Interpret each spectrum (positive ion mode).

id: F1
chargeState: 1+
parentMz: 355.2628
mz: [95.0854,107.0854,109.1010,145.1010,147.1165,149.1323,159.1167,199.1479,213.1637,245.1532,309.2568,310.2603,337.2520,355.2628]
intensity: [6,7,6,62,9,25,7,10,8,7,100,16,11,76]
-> The ion is C24H35O2+. Retention time: 326 s.
Peak assignments: m/z 95.0854 C7H11+ | m/z 107.0854 C8H11+ | m/z 109.1010 C8H13+ | m/z 145.1010 C11H13+ | m/z 147.1165 C11H15+ | m/z 149.1323 C11H17+ | m/z 159.1167 C12H15+ | m/z 199.1479 C15H19+ | m/z 213.1637 C16H21+ | m/z 245.1532 C16H21O2+ | m/z 309.2568 C23H33+ loss of CH2O2 | m/z 337.2520 C24H33O+ loss of H2O | m/z 355.2628 C24H35O2+ (precursor)

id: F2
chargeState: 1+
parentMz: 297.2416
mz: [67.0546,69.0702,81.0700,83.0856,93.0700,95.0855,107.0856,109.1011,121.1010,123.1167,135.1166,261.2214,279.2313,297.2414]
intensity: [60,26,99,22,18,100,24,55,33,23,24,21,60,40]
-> The ion is C18H33O3+. Retention time: 319 s.
Peak assignments: m/z 67.0546 C5H7+ | m/z 69.0702 C5H9+ | m/z 81.0700 C6H9+ | m/z 83.0856 C6H11+ | m/z 93.0700 C7H9+ | m/z 95.0855 C7H11+ | m/z 107.0856 C8H11+ | m/z 109.1011 C8H13+ | m/z 121.1010 C9H13+ | m/z 123.1167 C9H15+ | m/z 135.1166 C10H15+ | m/z 261.2214 C18H29O+ loss of 2 H2O | m/z 279.2313 C18H31O2+ loss of H2O | m/z 297.2414 C18H33O3+ (precursor)

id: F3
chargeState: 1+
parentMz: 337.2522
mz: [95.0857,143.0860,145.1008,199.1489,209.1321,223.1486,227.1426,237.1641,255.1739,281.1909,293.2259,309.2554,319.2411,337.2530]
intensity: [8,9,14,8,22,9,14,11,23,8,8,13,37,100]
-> The ion is C24H33O+. Retention time: 324 s.
Peak assignments: m/z 95.0857 C7H11+ | m/z 143.0860 C11H11+ | m/z 145.1008 C11H13+ | m/z 199.1489 C15H19+ | m/z 209.1321 C16H17+ | m/z 223.1486 C17H19+ | m/z 227.1426 C16H19O+ | m/z 237.1641 C18H21+ | m/z 255.1739 C18H23O+ loss of C6H10 | m/z 281.1909 C20H25O+ loss of C4H8 | m/z 293.2259 C22H29+ loss of C2H4O | m/z 319.2411 C24H31+ loss of H2O | m/z 337.2530 C24H33O+ (precursor)

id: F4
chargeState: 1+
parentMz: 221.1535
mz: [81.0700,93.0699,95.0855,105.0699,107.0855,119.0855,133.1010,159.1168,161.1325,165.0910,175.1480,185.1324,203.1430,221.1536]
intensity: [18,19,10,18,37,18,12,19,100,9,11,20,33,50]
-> The ion is C14H21O2+. Retention time: 307 s.
Peak assignments: m/z 81.0700 C6H9+ | m/z 93.0699 C7H9+ | m/z 95.0855 C7H11+ | m/z 105.0699 C8H9+ | m/z 107.0855 C8H11+ | m/z 119.0855 C9H11+ | m/z 133.1010 C10H13+ loss of C4H8O2 | m/z 159.1168 C12H15+ loss of C2H6O2 | m/z 161.1325 C12H17+ loss of C2H4O2 | m/z 165.0910 C10H13O2+ loss of C4H8 | m/z 175.1480 C13H19+ loss of CH2O2 | m/z 185.1324 C14H17+ loss of 2 H2O | m/z 203.1430 C14H19O+ loss of H2O | m/z 221.1536 C14H21O2+ (precursor)

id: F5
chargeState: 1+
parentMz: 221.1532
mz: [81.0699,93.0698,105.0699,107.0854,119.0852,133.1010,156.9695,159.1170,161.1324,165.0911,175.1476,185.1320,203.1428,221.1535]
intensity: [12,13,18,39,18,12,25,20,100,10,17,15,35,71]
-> The ion is C14H21O2+. Retention time: 344 s.
Peak assignments: m/z 81.0699 C6H9+ | m/z 93.0698 C7H9+ | m/z 105.0699 C8H9+ | m/z 107.0854 C8H11+ | m/z 119.0852 C9H11+ | m/z 133.1010 C10H13+ loss of C4H8O2 | m/z 159.1170 C12H15+ loss of C2H6O2 | m/z 161.1324 C12H17+ loss of C2H4O2 | m/z 165.0911 C10H13O2+ loss of C4H8 | m/z 175.1476 C13H19+ loss of CH2O2 | m/z 185.1320 C14H17+ loss of 2 H2O | m/z 203.1428 C14H19O+ loss of H2O | m/z 221.1535 C14H21O2+ (precursor)

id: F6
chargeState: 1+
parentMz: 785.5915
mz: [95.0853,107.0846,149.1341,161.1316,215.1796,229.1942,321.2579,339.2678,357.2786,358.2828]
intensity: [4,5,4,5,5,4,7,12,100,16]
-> The ion is C48H81O8+. Retention time: 346 s.
Peak assignments: m/z 95.0853 C7H11+ | m/z 107.0846 C8H11+ | m/z 161.1316 C12H17+ | m/z 215.1796 C16H23+ | m/z 229.1942 C17H25+ | m/z 321.2579 C24H33+ | m/z 339.2678 C24H35O+ | m/z 357.2786 C24H37O2+
Candidates for C24H40O4 [2M+H]+, with the chance of each: 0.30 Deoxycholic acid, CC(CCC(=O)O)C1CCC2C3CCC4CC(O)CCC4(C)C3CC(O)C12C | 0.70 not listed

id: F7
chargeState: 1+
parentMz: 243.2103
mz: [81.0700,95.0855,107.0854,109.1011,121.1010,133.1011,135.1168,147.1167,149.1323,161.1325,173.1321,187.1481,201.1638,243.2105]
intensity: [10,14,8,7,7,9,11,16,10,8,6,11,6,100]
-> The ion is C18H27+. Retention time: 345 s.
Peak assignments: m/z 81.0700 C6H9+ | m/z 95.0855 C7H11+ | m/z 107.0854 C8H11+ | m/z 109.1011 C8H13+ | m/z 121.1010 C9H13+ | m/z 133.1011 C10H13+ | m/z 135.1168 C10H15+ | m/z 147.1167 C11H15+ loss of C7H12 | m/z 149.1323 C11H17+ loss of C7H10 | m/z 161.1325 C12H17+ loss of C6H10 | m/z 173.1321 C13H17+ loss of C5H10 | m/z 187.1481 C14H19+ loss of C4H8 | m/z 201.1638 C15H21+ loss of C3H6 | m/z 243.2105 C18H27+ (precursor)

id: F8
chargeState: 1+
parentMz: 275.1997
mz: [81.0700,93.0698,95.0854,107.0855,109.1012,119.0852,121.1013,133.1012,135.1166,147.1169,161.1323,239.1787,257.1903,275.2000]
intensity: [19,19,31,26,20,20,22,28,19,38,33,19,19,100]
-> The ion is C18H27O2+. Retention time: 344 s.
Peak assignments: m/z 81.0700 C6H9+ | m/z 93.0698 C7H9+ | m/z 95.0854 C7H11+ | m/z 107.0855 C8H11+ | m/z 109.1012 C8H13+ | m/z 119.0852 C9H11+ | m/z 121.1013 C9H13+ | m/z 133.1012 C10H13+ | m/z 135.1166 C10H15+ | m/z 147.1169 C11H15+ | m/z 161.1323 C12H17+ | m/z 239.1787 C18H23+ loss of 2 H2O | m/z 257.1903 C18H25O+ loss of H2O | m/z 275.2000 C18H27O2+ (precursor)

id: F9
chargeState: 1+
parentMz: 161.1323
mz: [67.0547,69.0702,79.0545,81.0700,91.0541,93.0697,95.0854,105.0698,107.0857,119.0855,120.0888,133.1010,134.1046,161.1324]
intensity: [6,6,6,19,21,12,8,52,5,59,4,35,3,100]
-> The ion is C12H17+. Retention time: 305 s.
Peak assignments: m/z 67.0547 C5H7+ loss of C7H10 | m/z 69.0702 C5H9+ loss of C7H8 | m/z 79.0545 C6H7+ loss of C6H10 | m/z 81.0700 C6H9+ loss of C6H8 | m/z 91.0541 C7H7+ loss of C5H10 | m/z 93.0697 C7H9+ loss of C5H8 | m/z 95.0854 C7H11+ loss of C5H6 | m/z 105.0698 C8H9+ loss of C4H8 | m/z 107.0857 C8H11+ loss of C4H6 | m/z 119.0855 C9H11+ loss of C3H6 | m/z 133.1010 C10H13+ loss of C2H4 | m/z 161.1324 C12H17+ (precursor)

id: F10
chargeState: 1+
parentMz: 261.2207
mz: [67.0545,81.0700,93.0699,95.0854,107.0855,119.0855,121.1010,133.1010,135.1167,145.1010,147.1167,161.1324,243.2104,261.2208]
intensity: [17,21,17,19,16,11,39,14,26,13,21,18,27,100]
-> The ion is C18H29O+. Retention time: 320 s.
Peak assignments: m/z 67.0545 C5H7+ | m/z 81.0700 C6H9+ | m/z 93.0699 C7H9+ | m/z 95.0854 C7H11+ | m/z 107.0855 C8H11+ | m/z 119.0855 C9H11+ | m/z 121.1010 C9H13+ | m/z 133.1010 C10H13+ | m/z 135.1167 C10H15+ | m/z 145.1010 C11H13+ | m/z 147.1167 C11H15+ | m/z 161.1324 C12H17+ | m/z 243.2104 C18H27+ loss of H2O | m/z 261.2208 C18H29O+ (precursor)

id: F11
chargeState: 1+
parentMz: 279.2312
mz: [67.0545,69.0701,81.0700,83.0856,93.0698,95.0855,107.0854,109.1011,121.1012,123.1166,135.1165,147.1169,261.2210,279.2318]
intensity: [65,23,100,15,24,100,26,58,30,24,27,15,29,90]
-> The ion is C18H31O2+. Retention time: 318 s.
Peak assignments: m/z 67.0545 C5H7+ | m/z 69.0701 C5H9+ | m/z 81.0700 C6H9+ | m/z 83.0856 C6H11+ | m/z 93.0698 C7H9+ | m/z 95.0855 C7H11+ | m/z 107.0854 C8H11+ | m/z 109.1011 C8H13+ | m/z 121.1012 C9H13+ | m/z 123.1166 C9H15+ | m/z 135.1165 C10H15+ | m/z 147.1169 C11H15+ | m/z 261.2210 C18H29O+ loss of H2O | m/z 279.2318 C18H31O2+ (precursor)

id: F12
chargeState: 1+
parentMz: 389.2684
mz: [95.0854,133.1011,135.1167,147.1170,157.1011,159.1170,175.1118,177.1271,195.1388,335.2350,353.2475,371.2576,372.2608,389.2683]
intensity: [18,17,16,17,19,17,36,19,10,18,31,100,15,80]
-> C24H37O4+; most likely C24H36O4 as [M+H]+. No structure assigned. Retention time: 292 s.
Peak assignments: m/z 95.0854 C7H11+ | m/z 133.1011 C10H13+ | m/z 135.1167 C10H15+ | m/z 147.1170 C11H15+ | m/z 157.1011 C12H13+ | m/z 159.1170 C12H15+ | m/z 175.1118 C12H15O+ | m/z 177.1271 C12H17O+ | m/z 195.1388 C12H19O2+ | m/z 353.2475 C24H33O2+ loss of 2 H2O | m/z 371.2576 C24H35O3+ loss of H2O | m/z 389.2683 C24H37O4+ (precursor)
Candidates for C24H36O4 [M+H]+, with the chance of each: 0.18 3beta-Hydroxy-7-oxochol-5-en-24-oic Acid, CC(CCC(=O)O)C1CCC2C3C(=O)C=C4CC(O)CCC4(C)C3CCC12C | 0.07 3beta-Hydroxy-11-oxo-5beta-chol-8-en-24-oic Acid, CC(CCC(=O)O)C1CCC2C3=C(C(=O)CC21C)C1(C)CCC(O)CC1CC3 | 0.05 CC(CCC(=O)O)C1CCC2C3=CC(=O)C4CC(O)CCC4(C)C3CCC21C (in silico) | 0.03 CC(CCC(=O)O)C1CCC2C3CCC4CC(=O)C(=O)CC4(C)C3CCC12C | 0.67 not listed

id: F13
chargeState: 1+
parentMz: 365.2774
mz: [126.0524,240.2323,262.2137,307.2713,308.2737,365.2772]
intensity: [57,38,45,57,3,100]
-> Lauramidopropyl betaine, CCCCCCCCCCCC(=O)NCCC[N+](C)(C)CC(=O)[O-] or a close isomer (C19H38N2O3, [M+Na]+). Retention time: 296 s.
Peak assignments: m/z 126.0524 C4H9NNaO2+ | m/z 240.2323 C15H30NO+ | m/z 262.2137 C15H29NNaO+ | m/z 307.2713 C17H36N2NaO+ loss of C2H2O2 | m/z 365.2772 C19H38N2NaO3+ (precursor)
Candidates for C19H38N2O3 [M+Na]+, with the chance of each: 0.94 Lauramidopropyl betaine, CCCCCCCCCCCC(=O)NCCC[N+](C)(C)CC(=O)[O-] | 0.06 not listed

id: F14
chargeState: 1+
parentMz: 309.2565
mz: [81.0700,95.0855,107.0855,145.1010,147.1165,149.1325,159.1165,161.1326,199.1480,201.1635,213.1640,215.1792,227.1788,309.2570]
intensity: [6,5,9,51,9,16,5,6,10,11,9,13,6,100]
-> The ion is C23H33+. May be an in-source fragment. Retention time: 323 s.
Peak assignments: m/z 81.0700 C6H9+ | m/z 95.0855 C7H11+ | m/z 107.0855 C8H11+ | m/z 145.1010 C11H13+ | m/z 147.1165 C11H15+ | m/z 149.1325 C11H17+ | m/z 159.1165 C12H15+ | m/z 161.1326 C12H17+ | m/z 199.1480 C15H19+ | m/z 201.1635 C15H21+ | m/z 213.1640 C16H21+ loss of C7H12 | m/z 215.1792 C16H23+ loss of C7H10 | m/z 227.1788 C17H23+ loss of C6H10 | m/z 309.2570 C23H33+ (precursor)

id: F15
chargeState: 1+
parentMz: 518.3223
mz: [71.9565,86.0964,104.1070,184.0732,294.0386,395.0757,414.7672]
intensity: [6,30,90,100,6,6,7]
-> lysophosphatidylcholine; LPC 18:3; C26H48NO7P; [M+H]+. Retention time: 343 s.
Peak assignments: m/z 86.0964 C5H12N+ | m/z 104.1070 C5H14NO+ | m/z 184.0732 C5H15NO4P+

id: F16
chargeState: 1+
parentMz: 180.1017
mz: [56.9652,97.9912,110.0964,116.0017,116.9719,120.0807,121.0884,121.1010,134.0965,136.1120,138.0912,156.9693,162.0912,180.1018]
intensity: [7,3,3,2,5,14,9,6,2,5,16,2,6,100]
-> The ion is C10H14NO2+. Retention time: 308 s.
Peak assignments: m/z 110.0964 C7H12N+ loss of C3H2O2 | m/z 120.0807 C8H10N+ loss of C2H4O2 | m/z 121.0884 C8H11N+• | m/z 121.1010 C9H13+ loss of CHNO2 | m/z 134.0965 C9H12N+ loss of CH2O2 | m/z 136.1120 C9H14N+ loss of CO2 | m/z 138.0912 C8H12NO+ loss of C2H2O | m/z 162.0912 C10H12NO+ loss of H2O | m/z 180.1018 C10H14NO2+ (precursor)

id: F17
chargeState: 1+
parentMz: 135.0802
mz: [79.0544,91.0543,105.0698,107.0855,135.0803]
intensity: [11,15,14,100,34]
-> The ion is C9H11O+. Likely class: Benzene and substituted derivatives. Retention time: 332 s.
Peak assignments: m/z 79.0544 C6H7+ loss of C3H4O | m/z 91.0543 C7H7+ loss of C2H4O | m/z 105.0698 C8H9+ loss of CH2O | m/z 107.0855 C8H11+ loss of CO | m/z 135.0803 C9H11O+ (precursor)

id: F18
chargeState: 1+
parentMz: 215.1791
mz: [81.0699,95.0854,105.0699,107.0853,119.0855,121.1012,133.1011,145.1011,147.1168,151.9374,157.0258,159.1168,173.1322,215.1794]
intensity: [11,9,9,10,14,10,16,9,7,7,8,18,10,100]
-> The ion is C16H23+. Retention time: 306 s.
Peak assignments: m/z 81.0699 C6H9+ | m/z 95.0854 C7H11+ | m/z 105.0699 C8H9+ | m/z 107.0853 C8H11+ | m/z 119.0855 C9H11+ loss of C7H12 | m/z 121.1012 C9H13+ loss of C7H10 | m/z 133.1011 C10H13+ loss of C6H10 | m/z 145.1011 C11H13+ loss of C5H10 | m/z 147.1168 C11H15+ loss of C5H8 | m/z 159.1168 C12H15+ loss of C4H8 | m/z 173.1322 C13H17+ loss of C3H6 | m/z 215.1794 C16H23+ (precursor)

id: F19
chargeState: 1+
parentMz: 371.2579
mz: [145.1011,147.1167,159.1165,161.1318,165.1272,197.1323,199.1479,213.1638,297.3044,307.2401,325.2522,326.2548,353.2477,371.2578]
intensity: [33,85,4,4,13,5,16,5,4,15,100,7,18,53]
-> The ion is C24H35O3+. Retention time: 329 s.
Peak assignments: m/z 145.1011 C11H13+ | m/z 147.1167 C11H15+ | m/z 159.1165 C12H15+ | m/z 161.1318 C12H17+ | m/z 165.1272 C11H17O+ | m/z 197.1323 C15H17+ | m/z 199.1479 C15H19+ | m/z 213.1638 C16H21+ | m/z 325.2522 C23H33O+ loss of CH2O2 | m/z 353.2477 C24H33O2+ loss of H2O | m/z 371.2578 C24H35O3+ (precursor)

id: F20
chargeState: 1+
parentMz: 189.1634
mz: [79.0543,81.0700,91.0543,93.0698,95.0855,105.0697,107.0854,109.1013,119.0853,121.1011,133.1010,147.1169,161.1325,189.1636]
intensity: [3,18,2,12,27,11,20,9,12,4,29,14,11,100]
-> The ion is C14H21+. Retention time: 344 s.
Peak assignments: m/z 79.0543 C6H7+ | m/z 81.0700 C6H9+ | m/z 91.0543 C7H7+ loss of C7H14 | m/z 93.0698 C7H9+ loss of C7H12 | m/z 95.0855 C7H11+ loss of C7H10 | m/z 105.0697 C8H9+ loss of C6H12 | m/z 107.0854 C8H11+ loss of C6H10 | m/z 109.1013 C8H13+ loss of C6H8 | m/z 119.0853 C9H11+ loss of C5H10 | m/z 121.1011 C9H13+ loss of C5H8 | m/z 133.1010 C10H13+ loss of C4H8 | m/z 147.1169 C11H15+ loss of C3H6 | m/z 161.1325 C12H17+ loss of C2H4 | m/z 189.1636 C14H21+ (precursor)

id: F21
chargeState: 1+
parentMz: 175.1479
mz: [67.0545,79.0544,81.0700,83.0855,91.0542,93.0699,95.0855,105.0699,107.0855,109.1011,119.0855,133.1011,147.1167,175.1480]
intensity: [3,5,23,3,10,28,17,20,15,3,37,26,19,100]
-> The ion is C13H19+. Retention time: 307 s.
Peak assignments: m/z 67.0545 C5H7+ | m/z 79.0544 C6H7+ loss of C7H12 | m/z 81.0700 C6H9+ loss of C7H10 | m/z 83.0855 C6H11+ loss of C7H8 | m/z 91.0542 C7H7+ loss of C6H12 | m/z 93.0699 C7H9+ loss of C6H10 | m/z 95.0855 C7H11+ loss of C6H8 | m/z 105.0699 C8H9+ loss of C5H10 | m/z 107.0855 C8H11+ loss of C5H8 | m/z 109.1011 C8H13+ loss of C5H6 | m/z 119.0855 C9H11+ loss of C4H8 | m/z 133.1011 C10H13+ loss of C3H6 | m/z 147.1167 C11H15+ loss of C2H4 | m/z 175.1480 C13H19+ (precursor)

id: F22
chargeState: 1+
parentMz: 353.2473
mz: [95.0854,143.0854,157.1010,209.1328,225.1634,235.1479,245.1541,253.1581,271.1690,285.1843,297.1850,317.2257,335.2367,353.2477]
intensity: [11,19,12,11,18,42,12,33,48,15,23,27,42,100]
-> The ion is C24H33O2+. Retention time: 277 s.
Peak assignments: m/z 95.0854 C7H11+ | m/z 143.0854 C11H11+ | m/z 157.1010 C12H13+ | m/z 209.1328 C16H17+ | m/z 225.1634 C17H21+ | m/z 235.1479 C18H19+ | m/z 245.1541 C16H21O2+ | m/z 253.1581 C18H21O+ | m/z 271.1690 C18H23O2+ loss of C6H10 | m/z 285.1843 C19H25O2+ loss of C5H8 | m/z 297.1850 C20H25O2+ loss of C4H8 | m/z 317.2257 C24H29+ loss of 2 H2O | m/z 335.2367 C24H31O+ loss of H2O | m/z 353.2477 C24H33O2+ (precursor)

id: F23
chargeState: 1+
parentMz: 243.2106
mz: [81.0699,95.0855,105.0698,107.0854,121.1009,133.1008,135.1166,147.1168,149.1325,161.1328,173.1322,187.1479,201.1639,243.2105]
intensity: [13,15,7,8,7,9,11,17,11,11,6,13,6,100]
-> The ion is C18H27+. Retention time: 306 s.
Peak assignments: m/z 81.0699 C6H9+ | m/z 95.0855 C7H11+ | m/z 105.0698 C8H9+ | m/z 107.0854 C8H11+ | m/z 121.1009 C9H13+ | m/z 133.1008 C10H13+ | m/z 135.1166 C10H15+ | m/z 147.1168 C11H15+ loss of C7H12 | m/z 149.1325 C11H17+ loss of C7H10 | m/z 161.1328 C12H17+ loss of C6H10 | m/z 173.1322 C13H17+ loss of C5H10 | m/z 187.1479 C14H19+ loss of C4H8 | m/z 201.1639 C15H21+ loss of C3H6 | m/z 243.2105 C18H27+ (precursor)

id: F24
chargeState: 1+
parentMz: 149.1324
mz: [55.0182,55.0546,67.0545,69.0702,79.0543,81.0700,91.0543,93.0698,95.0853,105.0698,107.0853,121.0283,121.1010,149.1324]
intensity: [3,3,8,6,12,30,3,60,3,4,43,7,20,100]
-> The ion is C11H17+. Retention time: 344 s.
Peak assignments: m/z 55.0546 C4H7+ loss of C7H10 | m/z 67.0545 C5H7+ loss of C6H10 | m/z 69.0702 C5H9+ loss of C6H8 | m/z 79.0543 C6H7+ loss of C5H10 | m/z 81.0700 C6H9+ loss of C5H8 | m/z 91.0543 C7H7+ loss of C4H10 | m/z 93.0698 C7H9+ loss of C4H8 | m/z 95.0853 C7H11+ loss of C4H6 | m/z 105.0698 C8H9+ loss of C3H8 | m/z 107.0853 C8H11+ loss of C3H6 | m/z 121.1010 C9H13+ loss of C2H4 | m/z 149.1324 C11H17+ (precursor)

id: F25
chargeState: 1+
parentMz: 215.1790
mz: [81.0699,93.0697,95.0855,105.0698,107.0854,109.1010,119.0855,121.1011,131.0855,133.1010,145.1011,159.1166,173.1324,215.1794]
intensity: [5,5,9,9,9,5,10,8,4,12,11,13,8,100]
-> The ion is C16H23+. Retention time: 344 s.
Peak assignments: m/z 81.0699 C6H9+ | m/z 93.0697 C7H9+ | m/z 95.0855 C7H11+ | m/z 105.0698 C8H9+ | m/z 107.0854 C8H11+ | m/z 109.1010 C8H13+ | m/z 119.0855 C9H11+ loss of C7H12 | m/z 121.1011 C9H13+ loss of C7H10 | m/z 131.0855 C10H11+ loss of C6H12 | m/z 133.1010 C10H13+ loss of C6H10 | m/z 145.1011 C11H13+ loss of C5H10 | m/z 159.1166 C12H15+ loss of C4H8 | m/z 173.1324 C13H17+ loss of C3H6 | m/z 215.1794 C16H23+ (precursor)

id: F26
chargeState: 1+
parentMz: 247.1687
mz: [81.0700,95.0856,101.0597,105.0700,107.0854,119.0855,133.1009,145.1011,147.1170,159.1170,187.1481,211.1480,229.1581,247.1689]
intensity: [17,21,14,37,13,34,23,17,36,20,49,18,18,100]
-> The ion is C16H23O2+. Retention time: 305 s.
Peak assignments: m/z 81.0700 C6H9+ | m/z 95.0856 C7H11+ | m/z 101.0597 C5H9O2+ | m/z 105.0700 C8H9+ | m/z 107.0854 C8H11+ | m/z 119.0855 C9H11+ | m/z 133.1009 C10H13+ | m/z 145.1011 C11H13+ | m/z 147.1170 C11H15+ | m/z 159.1170 C12H15+ loss of C4H8O2 | m/z 187.1481 C14H19+ loss of C2H4O2 | m/z 211.1480 C16H19+ loss of 2 H2O | m/z 229.1581 C16H21O+ loss of H2O | m/z 247.1689 C16H23O2+ (precursor)

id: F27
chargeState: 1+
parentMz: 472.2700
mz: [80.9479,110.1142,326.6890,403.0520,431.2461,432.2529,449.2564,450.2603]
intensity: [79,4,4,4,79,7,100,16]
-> Unassigned. Retention time: 309 s.

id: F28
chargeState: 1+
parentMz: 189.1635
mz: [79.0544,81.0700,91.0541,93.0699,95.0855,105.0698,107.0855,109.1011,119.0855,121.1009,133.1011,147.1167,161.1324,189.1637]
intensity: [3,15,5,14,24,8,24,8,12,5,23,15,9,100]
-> The ion is C14H21+. Retention time: 307 s.
Peak assignments: m/z 79.0544 C6H7+ | m/z 81.0700 C6H9+ | m/z 91.0541 C7H7+ loss of C7H14 | m/z 93.0699 C7H9+ loss of C7H12 | m/z 95.0855 C7H11+ loss of C7H10 | m/z 105.0698 C8H9+ loss of C6H12 | m/z 107.0855 C8H11+ loss of C6H10 | m/z 109.1011 C8H13+ loss of C6H8 | m/z 119.0855 C9H11+ loss of C5H10 | m/z 121.1009 C9H13+ loss of C5H8 | m/z 133.1011 C10H13+ loss of C4H8 | m/z 147.1167 C11H15+ loss of C3H6 | m/z 161.1324 C12H17+ loss of C2H4 | m/z 189.1637 C14H21+ (precursor)

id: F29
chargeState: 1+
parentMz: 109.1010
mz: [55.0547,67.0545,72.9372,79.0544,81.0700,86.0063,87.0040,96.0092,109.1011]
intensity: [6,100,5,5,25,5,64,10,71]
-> The ion is C8H13+. Retention time: 320 s.
Peak assignments: m/z 55.0547 C4H7+ loss of C4H6 | m/z 67.0545 C5H7+ loss of C3H6 | m/z 79.0544 C6H7+ loss of C2H6 | m/z 81.0700 C6H9+ loss of C2H4 | m/z 109.1011 C8H13+ (precursor)

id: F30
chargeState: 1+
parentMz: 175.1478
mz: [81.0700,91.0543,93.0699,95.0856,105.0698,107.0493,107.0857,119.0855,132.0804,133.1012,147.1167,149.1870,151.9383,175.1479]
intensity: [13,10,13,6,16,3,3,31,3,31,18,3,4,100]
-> The ion is C13H19+. Retention time: 283 s.
Peak assignments: m/z 81.0700 C6H9+ loss of C7H10 | m/z 91.0543 C7H7+ loss of C6H12 | m/z 93.0699 C7H9+ loss of C6H10 | m/z 95.0856 C7H11+ loss of C6H8 | m/z 105.0698 C8H9+ loss of C5H10 | m/z 107.0857 C8H11+ loss of C5H8 | m/z 119.0855 C9H11+ loss of C4H8 | m/z 133.1012 C10H13+ loss of C3H6 | m/z 147.1167 C11H15+ loss of C2H4 | m/z 175.1479 C13H19+ (precursor)
Candidates for C13H20O [M+H-H2O]+, with the chance of each: 0.12 2,5,5-trimethyl-1,3,6,7-tetrahydronaphthalen-2-ol, CC1(O)CC=C2C(=CCCC2(C)C)C1 | 0.03 CC1=CC2=CC(O)CC(C)(C)C2CC1 (in silico) | 0.85 not listed

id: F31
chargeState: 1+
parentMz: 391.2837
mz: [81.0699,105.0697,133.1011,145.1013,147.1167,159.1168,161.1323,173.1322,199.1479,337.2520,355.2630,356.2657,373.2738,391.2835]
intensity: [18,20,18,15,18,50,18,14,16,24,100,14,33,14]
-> C24H39O4+; most likely C24H38O4 as [M+H]+. No structure assigned. Likely class: Steroids and steroid derivatives. Retention time: 281 s.
Peak assignments: m/z 81.0699 C6H9+ | m/z 105.0697 C8H9+ | m/z 133.1011 C10H13+ | m/z 145.1013 C11H13+ | m/z 147.1167 C11H15+ | m/z 159.1168 C12H15+ | m/z 161.1323 C12H17+ | m/z 173.1322 C13H17+ | m/z 199.1479 C15H19+ | m/z 337.2520 C24H33O+ loss of 3 H2O | m/z 355.2630 C24H35O2+ loss of 2 H2O | m/z 373.2738 C24H37O3+ loss of H2O | m/z 391.2835 C24H39O4+ (precursor)
Candidates for C24H38O4 [M+H]+, with the chance of each: 0.09 CC(CCC(=O)O)C1CCC2C3CC(=O)C4CC(O)CCC4(C)C3CCC12C | 0.05 3beta,7beta-Dihydroxychol-5-en-24-oic Acid, CC(CCC(=O)O)C1CCC2C3C(O)C=C4CC(O)CCC4(C)C3CCC12C | 0.86 not listed

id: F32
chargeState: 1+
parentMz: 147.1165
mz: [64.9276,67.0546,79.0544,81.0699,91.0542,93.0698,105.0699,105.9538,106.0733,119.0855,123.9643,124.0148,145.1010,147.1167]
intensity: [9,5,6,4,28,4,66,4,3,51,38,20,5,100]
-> The ion is C11H15+. Retention time: 307 s.
Peak assignments: m/z 67.0546 C5H7+ loss of C6H8 | m/z 79.0544 C6H7+ loss of C5H8 | m/z 81.0699 C6H9+ loss of C5H6 | m/z 91.0542 C7H7+ loss of C4H8 | m/z 93.0698 C7H9+ loss of C4H6 | m/z 105.0699 C8H9+ loss of C3H6 | m/z 119.0855 C9H11+ loss of C2H4 | m/z 147.1167 C11H15+ (precursor)

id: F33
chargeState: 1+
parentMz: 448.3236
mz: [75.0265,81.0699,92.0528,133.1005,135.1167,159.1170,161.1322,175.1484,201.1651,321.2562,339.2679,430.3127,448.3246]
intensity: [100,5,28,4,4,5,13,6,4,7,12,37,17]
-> Ion formula probably C27H46NO2S+. Retention time: 318 s.
Peak assignments: m/z 75.0265 C3H7S+ | m/z 81.0699 C6H9+ | m/z 92.0528 C3H10NS+ | m/z 133.1005 C10H13+ | m/z 135.1167 C10H15+ | m/z 159.1170 C12H15+ | m/z 161.1322 C12H17+ | m/z 175.1484 C13H19+ | m/z 321.2562 C24H33+ | m/z 339.2679 C24H35O+ | m/z 430.3127 C27H44NOS+ loss of H2O | m/z 448.3246 C27H46NO2S+ (precursor)

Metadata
Organism: Rattus
MS platform: Q Exactive
Preparation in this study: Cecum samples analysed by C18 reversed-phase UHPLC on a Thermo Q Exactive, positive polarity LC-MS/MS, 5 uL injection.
Material: cecum
Method: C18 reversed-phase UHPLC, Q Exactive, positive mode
Study: SEED - Rat Cecum
